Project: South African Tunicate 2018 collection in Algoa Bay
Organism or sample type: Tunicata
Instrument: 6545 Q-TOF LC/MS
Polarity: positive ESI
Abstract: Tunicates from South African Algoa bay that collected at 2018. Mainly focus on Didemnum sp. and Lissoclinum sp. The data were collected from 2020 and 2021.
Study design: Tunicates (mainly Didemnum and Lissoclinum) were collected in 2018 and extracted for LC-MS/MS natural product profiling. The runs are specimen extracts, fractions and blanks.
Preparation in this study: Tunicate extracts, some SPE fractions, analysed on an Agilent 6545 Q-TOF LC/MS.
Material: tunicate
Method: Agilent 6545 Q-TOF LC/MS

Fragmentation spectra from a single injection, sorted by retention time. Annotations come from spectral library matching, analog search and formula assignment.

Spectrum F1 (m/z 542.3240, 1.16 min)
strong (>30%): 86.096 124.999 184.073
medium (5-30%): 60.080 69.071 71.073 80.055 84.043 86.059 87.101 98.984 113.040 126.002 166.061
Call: lysophosphatidylcholine; LPC 20:5; C28H48NO7P; [M+H]+. Double-bond position and branching are not determined.
Annotated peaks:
  184.073 C5H15NO4P+
  124.999 C2H6O4P+
  98.984 H4O4P+
  86.096 C5H12N+
  86.059 C4H8NO+
  84.043 C4H6NO+
  69.071 C5H9+
  60.080 C3H10N+

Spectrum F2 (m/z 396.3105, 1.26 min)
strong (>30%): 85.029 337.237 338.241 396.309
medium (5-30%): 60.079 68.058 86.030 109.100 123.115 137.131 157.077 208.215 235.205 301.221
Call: Level 3: CAR 16:2 | C23H41NO4 | [M+H]+.
Annotated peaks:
  396.309 precursor
  337.237 C20H33O4+ (loss of C3H9N)
  235.205 C16H27O+
  137.131 C10H17+
  109.100 C8H13+
  85.029 C4H5O2+

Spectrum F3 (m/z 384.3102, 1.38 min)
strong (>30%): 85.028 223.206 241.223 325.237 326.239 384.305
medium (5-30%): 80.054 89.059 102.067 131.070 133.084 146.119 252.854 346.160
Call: [M+H]+ of CAR 15:1, C22H41NO4 (rule-based lipid annotation).
Annotated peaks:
  325.237 C19H33O4+ (loss of C3H9N)
  223.206 C15H27O+
  131.070 C6H11O3+
  85.028 C4H5O2+

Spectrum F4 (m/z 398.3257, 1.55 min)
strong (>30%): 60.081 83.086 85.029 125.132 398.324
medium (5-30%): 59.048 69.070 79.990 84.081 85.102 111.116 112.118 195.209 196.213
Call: Fragments are those of a acylcarnitine. Mass fits CAR 16:1, C23H43NO4, as [M+H]+. Double-bond position and branching are not determined.
Annotated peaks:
  398.324 precursor
  125.132 C9H17+
  111.116 C8H15+
  85.102 C6H13+
  85.029 C4H5O2+
  84.081 C5H10N+
  83.086 C6H11+
  69.070 C5H9+
  60.081 C3H10N+
  59.048 C3H7O+

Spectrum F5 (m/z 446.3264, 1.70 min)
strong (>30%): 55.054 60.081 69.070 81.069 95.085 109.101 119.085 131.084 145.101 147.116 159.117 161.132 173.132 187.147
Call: Composition C27H44NO4+; not identified further. (p = 0.97).
Annotated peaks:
  187.147 C14H19+
  173.132 C13H17+
  161.132 C12H17+
  159.117 C12H15+
  147.116 C11H15+
  145.101 C11H13+
  131.084 C10H11+
  119.085 C9H11+
  109.101 C8H13+
  95.085 C7H11+
  81.069 C6H9+
  69.070 C5H9+
  60.081 C3H10N+
  55.054 C4H7+

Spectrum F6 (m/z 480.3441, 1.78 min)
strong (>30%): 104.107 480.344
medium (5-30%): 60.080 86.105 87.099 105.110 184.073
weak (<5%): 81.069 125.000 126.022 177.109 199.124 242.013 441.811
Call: Likely formula C24H50NO6P ([M+H]+, ion C24H51NO6P+). Likely class: Glycerophospholipids. (p = 0.95).
Annotated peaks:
  480.344 precursor
  184.073 C5H15NO4P+
  104.107 C5H14NO+
  60.080 C3H10N+

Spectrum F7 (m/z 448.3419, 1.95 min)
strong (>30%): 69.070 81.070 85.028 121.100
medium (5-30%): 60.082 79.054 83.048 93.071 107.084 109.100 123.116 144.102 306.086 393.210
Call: Tentative: CAR 20:4 (C27H45NO4, [M+H]+). Double-bond position and branching are not determined.
Annotated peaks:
  144.102 C7H14NO2+
  123.116 C9H15+
  121.100 C9H13+
  109.100 C8H13+
  85.028 C4H5O2+
  81.070 C6H9+
  79.054 C6H7+
  69.070 C5H9+

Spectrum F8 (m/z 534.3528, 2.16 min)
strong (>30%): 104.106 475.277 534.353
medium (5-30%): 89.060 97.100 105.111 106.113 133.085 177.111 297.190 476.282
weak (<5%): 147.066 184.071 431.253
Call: Likely formula C25H54NO7P ([M+Na]+, ion C25H54NNaO7P+). (p = 0.93).
Ranked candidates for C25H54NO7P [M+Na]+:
  30% 1-O-(2-methoxyhexadecyl)-glycerol-3-phosphocholine, CCCCCCCCCCCCCCC(COCC(O)COP(=O)([O-])OCC[N+](C)(C)C)OC
  6% CCCCCCCCCCCCCCCC(C)(O)OCC(O)COP(=O)([O-])OCC[N+](C)(C)C
  6% CCCCCCCCCCCCCCC(O)COCC(COP(=O)([O-])OCC[N+](C)(C)C)OC
  58% other
Annotated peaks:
  534.353 precursor
  475.277 C22H45NaO7P+ (loss of C3H9N)
  431.253 C20H41NaO6P+
  147.066 C6H11O4+
  104.106 C5H14NO+
  97.100 C7H13+

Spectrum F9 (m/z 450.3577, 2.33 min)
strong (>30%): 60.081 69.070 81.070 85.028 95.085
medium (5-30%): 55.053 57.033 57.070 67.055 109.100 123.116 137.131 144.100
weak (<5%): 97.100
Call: Composition C27H48NO4+; not identified further. (p = 0.99).
Annotated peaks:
  123.116 C9H15+
  109.100 C8H13+
  97.100 C7H13+
  95.085 C7H11+
  85.028 C4H5O2+
  81.070 C6H9+
  69.070 C5H9+
  67.055 C5H7+
  60.081 C3H10N+
  57.070 C4H9+
  57.033 C3H5O+
  55.053 C4H7+

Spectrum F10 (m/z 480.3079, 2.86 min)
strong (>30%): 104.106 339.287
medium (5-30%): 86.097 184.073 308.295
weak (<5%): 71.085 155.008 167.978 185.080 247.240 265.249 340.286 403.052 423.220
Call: Composition C23H47NO7P+; not identified further. (p = 1.00).
Annotated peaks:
  339.287 C21H39O3+
  308.295 C20H38NO+
  184.073 C5H15NO4P+
  104.106 C5H14NO+
  86.097 C5H12N+

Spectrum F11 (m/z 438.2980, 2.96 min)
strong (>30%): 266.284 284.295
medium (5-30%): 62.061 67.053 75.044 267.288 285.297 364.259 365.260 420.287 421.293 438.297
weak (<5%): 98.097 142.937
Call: Tentative: LPE O-16:1 (C21H44NO6P, [M+H]+).
Annotated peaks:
  438.297 precursor
  420.287 C21H43NO5P+ (loss of H2O)
  364.259 C18H39NO4P+ (loss of C3H6O2)
  284.295 C18H38NO+
  266.284 C18H36N+
  98.097 C6H12N+

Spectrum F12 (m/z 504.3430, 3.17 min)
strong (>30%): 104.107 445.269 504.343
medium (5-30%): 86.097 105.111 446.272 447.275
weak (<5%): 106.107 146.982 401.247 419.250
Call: Composition C24H52NNaO6P+; not identified further. (p = 1.00).
Annotated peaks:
  504.343 precursor
  445.269 C21H43NaO6P+ (loss of C3H9N)
  104.107 C5H14NO+
  86.097 C5H12N+

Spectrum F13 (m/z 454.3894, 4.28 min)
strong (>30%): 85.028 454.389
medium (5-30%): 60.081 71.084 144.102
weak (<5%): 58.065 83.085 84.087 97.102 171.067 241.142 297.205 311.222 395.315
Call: [M+H]+ of CAR 20:1, C27H51NO4 (rule-based lipid annotation).
Annotated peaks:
  454.389 precursor
  395.315 C24H43O4+ (loss of C3H9N)
  311.222 C18H31O4+
  297.205 C17H29O4+
  241.142 C13H21O4+
  144.102 C7H14NO2+
  97.102 C7H13+
  85.028 C4H5O2+
  83.085 C6H11+
  60.081 C3H10N+
  58.065 C3H8N+

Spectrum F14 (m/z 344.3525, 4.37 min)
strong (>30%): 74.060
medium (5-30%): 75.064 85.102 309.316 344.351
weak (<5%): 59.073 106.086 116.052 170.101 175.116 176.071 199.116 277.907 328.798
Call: Likely formula C21H45NO2 ([M+H]+, ion C21H46NO2+). (p = 0.94).
Ranked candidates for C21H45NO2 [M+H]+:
  10% 1-amino-3-octadecoxypropan-2-ol, CCCCCCCCCCCCCCCCCCOCC(O)CN
  4% 2-amino-3-octadecoxypropan-1-ol, CCCCCCCCCCCCCCCCCCOCC(N)CO
  86% other
Annotated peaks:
  344.351 precursor
  106.086 C4H12NO2+
  85.102 C6H13+
  74.060 C3H8NO+

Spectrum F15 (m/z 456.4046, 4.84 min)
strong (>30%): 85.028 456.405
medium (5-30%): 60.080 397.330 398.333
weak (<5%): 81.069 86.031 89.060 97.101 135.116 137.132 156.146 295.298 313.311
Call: Lipid: CAR 20:0 (C27H53NO4, [M+H]+). Branching and the place of the chain on the backbone are not determined.
Annotated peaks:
  456.405 precursor
  397.330 C24H45O4+ (loss of C3H9N)
  137.132 C10H17+
  97.101 C7H13+
  85.028 C4H5O2+
  81.069 C6H9+
  60.080 C3H10N+

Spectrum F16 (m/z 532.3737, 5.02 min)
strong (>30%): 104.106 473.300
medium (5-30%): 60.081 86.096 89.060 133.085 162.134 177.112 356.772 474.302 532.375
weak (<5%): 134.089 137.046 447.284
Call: Level 3: C26H56NO6P | [M+Na]+ | LPC O-18:0 or isomer.
Annotated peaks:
  532.375 precursor
  473.300 C23H47NaO6P+ (loss of C3H9N)
  104.106 C5H14NO+
  86.096 C5H12N+

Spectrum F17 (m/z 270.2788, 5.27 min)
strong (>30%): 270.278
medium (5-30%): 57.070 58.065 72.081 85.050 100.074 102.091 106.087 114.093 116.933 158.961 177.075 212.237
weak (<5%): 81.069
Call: Composition C17H36NO+; not identified further. Possibly formed in the source. (p = 0.94).
Annotated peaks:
  270.278 precursor
  212.237 C14H30N+ (loss of C3H6O)
  102.091 C5H12NO+
  100.074 C5H10NO+
  72.081 C4H10N+
  58.065 C3H8N+
  57.070 C4H9+

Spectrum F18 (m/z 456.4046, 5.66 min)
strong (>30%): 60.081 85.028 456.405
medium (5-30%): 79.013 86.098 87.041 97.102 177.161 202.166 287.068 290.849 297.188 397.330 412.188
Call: Level 3: CAR 20:0 | C27H53NO4 | [M+H]+. Branching and the place of the chain on the backbone are not determined.
Annotated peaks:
  456.405 precursor
  397.330 C24H45O4+ (loss of C3H9N)
  97.102 C7H13+
  85.028 C4H5O2+
  60.081 C3H10N+

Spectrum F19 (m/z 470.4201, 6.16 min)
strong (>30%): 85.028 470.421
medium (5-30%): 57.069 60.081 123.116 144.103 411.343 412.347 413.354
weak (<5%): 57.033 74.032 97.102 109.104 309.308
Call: Level 3: CAR 21:0 | C28H55NO4 | [M+H]+.
Annotated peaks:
  470.421 precursor
  123.116 C9H15+
  97.102 C7H13+
  85.028 C4H5O2+
  60.081 C3H10N+
  57.069 C4H9+
  57.033 C3H5O+

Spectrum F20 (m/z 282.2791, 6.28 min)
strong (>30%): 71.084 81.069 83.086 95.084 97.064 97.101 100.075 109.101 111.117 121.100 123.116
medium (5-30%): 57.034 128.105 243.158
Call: Composition C18H36NO+; not identified further. (p = 0.99).
Annotated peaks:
  123.116 C9H15+
  121.100 C9H13+
  111.117 C8H15+
  109.101 C8H13+
  100.075 C5H10NO+
  97.101 C7H13+
  97.064 C6H9O+
  95.084 C7H11+
  83.086 C6H11+
  81.069 C6H9+
  57.034 C3H5O+

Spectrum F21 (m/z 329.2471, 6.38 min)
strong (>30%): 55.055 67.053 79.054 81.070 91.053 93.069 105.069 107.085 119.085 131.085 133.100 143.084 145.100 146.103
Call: Composition C22H33O2+; not identified further. (p = 1.00).
Annotated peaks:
  145.100 C11H13+
  133.100 C10H13+
  131.085 C10H11+
  119.085 C9H11+
  107.085 C8H11+
  105.069 C8H9+
  93.069 C7H9+
  91.053 C7H7+
  81.070 C6H9+
  79.054 C6H7+
  67.053 C5H7+
  55.055 C4H7+

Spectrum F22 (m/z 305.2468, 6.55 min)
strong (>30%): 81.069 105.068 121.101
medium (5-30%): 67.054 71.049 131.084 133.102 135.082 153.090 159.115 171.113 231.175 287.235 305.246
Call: Composition C20H33O2+; not identified further. (p = 1.00).
Ranked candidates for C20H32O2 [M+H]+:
  10% Drostanolone, CC1CC2(C)C(CCC3C4CCC(O)C4(C)CCC32)CC1=O
  90% other
Annotated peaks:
  305.246 precursor
  287.235 C20H31O+ (loss of H2O)
  159.115 C12H15+
  153.090 C9H13O2+
  121.101 C9H13+
  81.069 C6H9+
  71.049 C4H7O+
  67.054 C5H7+

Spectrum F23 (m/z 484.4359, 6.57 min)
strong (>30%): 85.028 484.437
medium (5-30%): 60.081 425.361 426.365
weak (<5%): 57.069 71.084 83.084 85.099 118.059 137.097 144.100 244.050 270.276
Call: acylcarnitine; CAR 22:0; C29H57NO4; [M+H]+.
Annotated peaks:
  484.437 precursor
  425.361 C26H49O4+ (loss of C3H9N)
  85.028 C4H5O2+
  60.081 C3H10N+
  57.069 C4H9+

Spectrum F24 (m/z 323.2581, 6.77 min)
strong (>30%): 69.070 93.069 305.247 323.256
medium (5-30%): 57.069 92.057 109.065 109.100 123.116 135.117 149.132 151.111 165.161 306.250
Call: Composition C20H35O3+; not identified further. (p = 0.99).
Annotated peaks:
  323.256 precursor
  305.247 C20H33O2+ (loss of H2O)
  151.111 C10H15O+
  149.132 C11H17+
  135.117 C10H15+
  123.116 C9H15+
  109.100 C8H13+
  109.065 C7H9O+
  93.069 C7H9+
  69.070 C5H9+
  57.069 C4H9+

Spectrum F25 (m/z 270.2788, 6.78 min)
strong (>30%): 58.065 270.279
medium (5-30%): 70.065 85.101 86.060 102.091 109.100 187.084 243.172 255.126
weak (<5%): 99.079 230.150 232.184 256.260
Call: Likely formula C17H35NO ([M+H]+, ion C17H36NO+). (p = 0.97).
Ranked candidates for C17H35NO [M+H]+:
  29% 4-tridecylmorpholine, CCCCCCCCCCCCCN1CCOCC1
  71% other
Annotated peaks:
  270.279 precursor
  109.100 C8H13+
  102.091 C5H12NO+
  99.079 C6H11O+
  86.060 C4H8NO+
  85.101 C6H13+
  70.065 C4H8N+
  58.065 C3H8N+

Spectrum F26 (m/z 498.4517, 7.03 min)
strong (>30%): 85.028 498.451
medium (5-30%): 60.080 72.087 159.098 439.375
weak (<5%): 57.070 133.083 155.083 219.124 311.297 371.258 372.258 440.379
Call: Level 3: CAR 23:0 | C30H59NO4 | [M+H]+.
Annotated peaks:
  498.451 precursor
  439.375 C27H51O4+ (loss of C3H9N)
  85.028 C4H5O2+
  60.080 C3H10N+
  57.070 C4H9+

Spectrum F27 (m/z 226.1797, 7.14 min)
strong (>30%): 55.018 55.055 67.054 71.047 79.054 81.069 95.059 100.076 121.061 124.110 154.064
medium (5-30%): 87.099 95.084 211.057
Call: Composition C13H24NO2+; not identified further. (p = 0.99).
Annotated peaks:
  100.076 C5H10NO+
  95.084 C7H11+
  81.069 C6H9+
  79.054 C6H7+
  67.054 C5H7+
  55.055 C4H7+
  55.018 C3H3O+

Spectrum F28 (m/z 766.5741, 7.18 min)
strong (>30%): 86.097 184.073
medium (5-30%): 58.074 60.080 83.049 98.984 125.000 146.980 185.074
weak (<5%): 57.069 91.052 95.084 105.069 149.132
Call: Composition C44H81NO7P+; not identified further. (p = 0.99).
Annotated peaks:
  184.073 C5H15NO4P+
  149.132 C11H17+
  125.000 C2H6O4P+
  105.069 C8H9+
  98.984 H4O4P+
  83.049 C5H7O+
  60.080 C3H10N+
  57.069 C4H9+

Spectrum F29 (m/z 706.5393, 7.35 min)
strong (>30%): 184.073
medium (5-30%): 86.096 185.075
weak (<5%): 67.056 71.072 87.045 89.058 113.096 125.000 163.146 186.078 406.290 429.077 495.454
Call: Level 3: PC 30:0 | C38H76NO8P | [M+H]+.
Annotated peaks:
  184.073 C5H15NO4P+
  86.096 C5H12N+

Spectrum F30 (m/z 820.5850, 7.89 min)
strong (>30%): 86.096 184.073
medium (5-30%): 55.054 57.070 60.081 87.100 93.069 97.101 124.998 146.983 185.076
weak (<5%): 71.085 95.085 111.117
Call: Likely formula C47H82NO8P ([M+H]+, ion C47H83NO8P+). (p = 0.92).
Annotated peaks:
  184.073 C5H15NO4P+
  111.117 C8H15+
  97.101 C7H13+
  93.069 C7H9+
  86.096 C5H12N+
  71.085 C5H11+
  60.081 C3H10N+
  57.070 C4H9+
  55.054 C4H7+
